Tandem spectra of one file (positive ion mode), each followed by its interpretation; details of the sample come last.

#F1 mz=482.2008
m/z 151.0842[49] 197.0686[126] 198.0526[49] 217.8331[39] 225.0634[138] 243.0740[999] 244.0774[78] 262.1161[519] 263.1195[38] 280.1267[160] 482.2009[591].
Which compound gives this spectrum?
C22H29N5NaO6+; most likely C22H29N5O6 as [M+Na]+. No structure assigned. Likely class: Carboxylic acids and derivatives. RT 5.6 min.
Fragment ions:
- m/z 151.0842 C6H12N2NaO+
- m/z 197.0686 C10H10N2NaO+
- m/z 198.0526 C10H9NNaO2+
- m/z 482.2009 C22H29N5NaO6+ (precursor)
Candidates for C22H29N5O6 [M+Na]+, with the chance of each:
- NCCCCC(NC(=O)C1CCC(=O)N1)C(=O)NC(Cc1c[nH]c2ccc(O)cc12)C(=O)O (in silico), p=22%
- not listed, p=78%

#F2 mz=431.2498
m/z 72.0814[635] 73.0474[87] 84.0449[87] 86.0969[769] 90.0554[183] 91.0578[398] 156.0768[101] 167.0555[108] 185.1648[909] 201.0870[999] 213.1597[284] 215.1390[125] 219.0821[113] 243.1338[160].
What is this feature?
C19H35N4O7+; most likely C19H34N4O7 as [M+H]+. No structure assigned. RT 5.8 min.
Fragment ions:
- m/z 72.0814 C4H10N+
- m/z 84.0449 C4H6NO+
- m/z 86.0969 C5H12N+
- m/z 90.0554 C3H8NO2+
- m/z 156.0768 C6H10N3O2+
- m/z 167.0555 C5H11O6+
- m/z 185.1648 C10H21N2O+
- m/z 201.0870 C8H13N2O4+
- m/z 213.1597 C11H21N2O2+
- m/z 215.1390 C10H19N2O3+
- m/z 243.1338 C11H19N2O4+

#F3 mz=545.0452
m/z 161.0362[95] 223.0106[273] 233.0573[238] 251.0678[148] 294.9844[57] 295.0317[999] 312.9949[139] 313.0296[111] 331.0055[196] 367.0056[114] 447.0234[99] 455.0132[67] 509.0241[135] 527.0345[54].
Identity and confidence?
Formula C16H10F2N8O12 ([M+H]+), rings plus double bonds: 15. No structure assigned. RT 5.8 min.
Fragment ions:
- m/z 161.0362 C5H6FN2O3+
- m/z 447.0234 C14H9F2N4O11+ (C2H2N4O lost)
- m/z 509.0241 C16H7F2N8O10+ (2 H2O lost)
- m/z 527.0345 C16H9F2N8O11+ (H2O lost)

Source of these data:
Source: Vipera
Mass spectrometer: Q Exactive HF
Preparation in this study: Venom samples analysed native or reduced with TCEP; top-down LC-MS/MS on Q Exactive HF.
Treatment: reduced with TCEP
Material: venom
Dataset: Top-down venomics of 12 turkish viper species
Accession: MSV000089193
